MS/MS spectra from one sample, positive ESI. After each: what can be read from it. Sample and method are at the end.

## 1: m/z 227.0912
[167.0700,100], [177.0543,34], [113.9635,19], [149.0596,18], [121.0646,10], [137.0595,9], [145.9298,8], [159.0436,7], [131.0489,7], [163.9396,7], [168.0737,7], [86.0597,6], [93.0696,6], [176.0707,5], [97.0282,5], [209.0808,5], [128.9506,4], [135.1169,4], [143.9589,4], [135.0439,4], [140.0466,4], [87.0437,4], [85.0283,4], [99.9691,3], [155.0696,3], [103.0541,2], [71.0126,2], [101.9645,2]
Ion C11H15O5+, likely [M+H]+ of C11H14O5; structure open. Estimated probability 0.94. It comes off at 98 s.
Peak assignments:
- m/z 93.0696 C7H9+
- m/z 97.0282 C5H5O2+
- m/z 121.0646 C8H9O+
- m/z 131.0489 C9H7O+ loss of C2H8O4
- m/z 137.0595 C8H9O2+ loss of C3H6O3
- m/z 149.0596 C9H9O2+ loss of C2H6O3
- m/z 159.0436 C10H7O2+ loss of CH8O3
- m/z 167.0700 C9H11O3+ loss of C2H4O2
- m/z 177.0543 C10H9O3+ loss of CH6O2
- m/z 209.0808 C11H13O4+ loss of H2O

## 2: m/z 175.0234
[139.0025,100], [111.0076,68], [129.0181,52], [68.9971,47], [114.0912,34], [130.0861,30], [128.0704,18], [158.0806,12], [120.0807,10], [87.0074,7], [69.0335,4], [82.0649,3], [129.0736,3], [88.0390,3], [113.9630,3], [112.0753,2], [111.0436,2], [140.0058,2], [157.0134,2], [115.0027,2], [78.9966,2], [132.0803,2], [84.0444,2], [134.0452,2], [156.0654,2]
Composition C6H7O6+; not identified further. Estimated probability 1.00. It comes off at 102 s.
Possible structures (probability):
- 0.30 Citric acid, O=C(O)CC(O)(CC(=O)O)C(=O)O as [M+H-H2O]+
- 0.11 Aconitic acid, O=C(O)C=C(CC(=O)O)C(=O)O as [M+H]+
- 0.05 3,4-dihydroxyhexa-2,4-dienedioic acid, O=C(O)C=C(O)C(O)=CC(=O)O as [M+H]+
- 0.54 none of these
Peak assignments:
- m/z 68.9971 C3HO2+
- m/z 87.0074 C3H3O3+ loss of C3H4O3
- m/z 111.0076 C5H3O3+ loss of CH2O2 + H2O
- m/z 129.0181 C5H5O4+ loss of CH2O2

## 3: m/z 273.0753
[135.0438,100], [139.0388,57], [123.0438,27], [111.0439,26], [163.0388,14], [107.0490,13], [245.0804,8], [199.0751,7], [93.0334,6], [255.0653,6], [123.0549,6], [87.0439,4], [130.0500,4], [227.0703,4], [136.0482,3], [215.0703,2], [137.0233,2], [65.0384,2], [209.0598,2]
Level 3: related to the [M+H]+ ion of Dihydrodaidzein, O=C1c2ccc(O)cc2OCC1c1ccc(O)cc1, with +O (+15.9949 Da). 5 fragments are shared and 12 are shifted. So [M+H]+ of C15H12O5. Most simply an extra oxygen (hydroxylated or oxidized form), position undetermined. The link is tentative. It comes off at 106 s.
Peak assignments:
- m/z 93.0334 C6H5O+
- m/z 107.0490 C7H7O+
- m/z 111.0439 C6H7O2+
- m/z 123.0438 C7H7O2+
- m/z 135.0438 C8H7O2+
- m/z 137.0233 C7H5O3+
- m/z 139.0388 C7H7O3+
- m/z 163.0388 C9H7O3+
- m/z 199.0751 C13H11O2+ loss of C2H2O3
- m/z 209.0598 C14H9O2+ loss of CH2O2 + H2O
- m/z 215.0703 C13H11O3+ loss of C2H2O2
- m/z 227.0703 C14H11O3+ loss of CH2O2
- m/z 245.0804 C14H13O4+ loss of CO
- m/z 255.0653 C15H11O4+ loss of H2O

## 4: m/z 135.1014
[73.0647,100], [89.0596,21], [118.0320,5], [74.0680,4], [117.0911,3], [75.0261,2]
Composition C6H15O3+; not identified further. Likely class: Organooxygen compounds. Estimated probability 1.00. It comes off at 106 s.
Peak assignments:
- m/z 73.0647 C4H9O+ loss of C2H6O2
- m/z 89.0596 C4H9O2+ loss of C2H6O

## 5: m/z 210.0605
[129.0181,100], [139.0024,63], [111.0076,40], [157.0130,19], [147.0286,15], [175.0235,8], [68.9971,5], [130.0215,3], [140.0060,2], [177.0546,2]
[M+NH4]+ of Citric acid (C6H8O7); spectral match. O=C(O)CC(O)(CC(=O)O)C(=O)O. It comes off at 109 s.
Peak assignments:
- m/z 68.9971 C3HO2+
- m/z 111.0076 C5H3O3+ loss of CH9NO4
- m/z 129.0181 C5H5O4+ loss of CH7NO3
- m/z 147.0286 C5H7O5+ loss of CH5NO2
- m/z 157.0130 C6H5O5+ loss of 2 H2O + NH3
- m/z 175.0235 C6H7O6+ loss of H2O + NH3

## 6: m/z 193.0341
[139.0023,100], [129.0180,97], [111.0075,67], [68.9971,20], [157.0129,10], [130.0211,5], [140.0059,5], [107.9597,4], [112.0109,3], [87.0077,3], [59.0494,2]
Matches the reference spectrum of Citric acid. Formula C6H8O7, ion [M+H]+, structure C(=O)(O)CC(O)(CC(=O)O)C(=O)O. It comes off at 110 s.
Peak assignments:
- m/z 68.9971 C3HO2+
- m/z 87.0077 C3H3O3+
- m/z 111.0075 C5H3O3+ loss of CH6O4
- m/z 129.0180 C5H5O4+ loss of CH2O2 + H2O
- m/z 157.0129 C6H5O5+ loss of 2 H2O

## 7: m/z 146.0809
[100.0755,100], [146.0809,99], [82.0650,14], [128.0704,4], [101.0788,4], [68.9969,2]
Composition C6H12NO3+; not identified further. Estimated probability 1.00. It comes off at 111 s.
Peak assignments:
- m/z 82.0650 C5H8N+ loss of CH2O2 + H2O
- m/z 100.0755 C5H10NO+ loss of CH2O2
- m/z 146.0809 C6H12NO3+ (precursor)

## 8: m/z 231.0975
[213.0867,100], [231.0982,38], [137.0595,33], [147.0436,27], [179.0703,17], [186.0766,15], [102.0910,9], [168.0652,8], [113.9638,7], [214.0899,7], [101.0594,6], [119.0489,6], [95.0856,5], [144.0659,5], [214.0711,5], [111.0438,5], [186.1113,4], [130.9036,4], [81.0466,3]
Tentative composition C9H15N2O5+. Estimated probability 0.79. It comes off at 111 s.
Peak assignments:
- m/z 95.0856 C7H11+
- m/z 101.0594 C5H9O2+
- m/z 102.0910 C5H12NO+
- m/z 111.0438 C6H7O2+
- m/z 119.0489 C8H7O+
- m/z 137.0595 C8H9O2+ loss of CH6N2O3
- m/z 144.0659 C6H10NO3+ loss of C3H5NO2
- m/z 168.0652 C8H10NO3+ loss of CH5NO2
- m/z 186.0766 C8H12NO4+ loss of CH3NO
- m/z 213.0867 C9H13N2O4+ loss of H2O
- m/z 214.0711 C9H12NO5+ loss of NH3
- m/z 231.0982 C9H15N2O5+ (precursor)

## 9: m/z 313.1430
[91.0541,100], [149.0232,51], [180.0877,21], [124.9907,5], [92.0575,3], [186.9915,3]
[M+H]+ of C19H20O4: Benzyl butyl phthalate, CCCCOC(=O)c1ccccc1C(=O)OCc1ccccc1, or an isomer much like it. Estimated probability 0.96. It comes off at 112 s.
Possible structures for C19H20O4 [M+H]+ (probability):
- 0.47 Benzyl butyl phthalate, CCCCOC(=O)c1ccccc1C(=O)OCc1ccccc1
- 0.53 none of these
Peak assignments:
- m/z 91.0541 C7H7+
- m/z 149.0232 C8H5O3+

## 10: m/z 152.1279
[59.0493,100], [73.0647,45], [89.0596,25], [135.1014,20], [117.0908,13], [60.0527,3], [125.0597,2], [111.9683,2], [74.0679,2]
Ion C6H18NO3+, likely [M+NH4]+ of C6H14O3; structure open. Estimated probability 0.96. It comes off at 113 s.
Peak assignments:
- m/z 59.0493 C3H7O+ loss of C3H11NO2
- m/z 73.0647 C4H9O+ loss of C2H9NO2
- m/z 89.0596 C4H9O2+ loss of C2H9NO
- m/z 117.0908 C6H13O2+ loss of H2O + NH3
- m/z 135.1014 C6H15O3+ loss of NH3

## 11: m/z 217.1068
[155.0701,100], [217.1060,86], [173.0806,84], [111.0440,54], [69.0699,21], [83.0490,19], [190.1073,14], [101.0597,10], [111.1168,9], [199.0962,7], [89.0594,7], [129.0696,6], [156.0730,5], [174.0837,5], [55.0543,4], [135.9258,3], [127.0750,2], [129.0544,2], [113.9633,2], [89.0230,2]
Composition C10H17O5+; not identified further. Estimated probability 0.99. It comes off at 115 s.
Peak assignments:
- m/z 55.0543 C4H7+
- m/z 69.0699 C5H9+
- m/z 83.0490 C5H7O+
- m/z 89.0594 C4H9O2+
- m/z 101.0597 C5H9O2+
- m/z 111.0440 C6H7O2+
- m/z 111.1168 C8H15+
- m/z 155.0701 C8H11O3+ loss of C2H6O2
- m/z 173.0806 C8H13O4+ loss of C2H4O
- m/z 199.0962 C10H15O4+ loss of H2O
- m/z 217.1060 C10H17O5+ (precursor)

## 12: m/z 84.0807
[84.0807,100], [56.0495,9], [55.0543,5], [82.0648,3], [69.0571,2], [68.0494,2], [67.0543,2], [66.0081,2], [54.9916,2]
Composition C5H10N+; not identified further. Estimated probability 1.00. It comes off at 116 s.
Peak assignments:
- m/z 55.0543 C4H7+ loss of CH3N
- m/z 56.0495 C3H6N+ loss of C2H4
- m/z 67.0543 C5H7+ loss of NH3
- m/z 68.0494 C4H6N+ loss of CH4
- m/z 84.0807 C5H10N+ (precursor)

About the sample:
Listed for the study as a whole: Bacteria, Fungi
Instrument: Q Exactive Plus
Extract: 50% methanol soak
Method: reverse phase LC-MS/MS, Q Exactive Plus
Material: wood shavings extract
Dataset: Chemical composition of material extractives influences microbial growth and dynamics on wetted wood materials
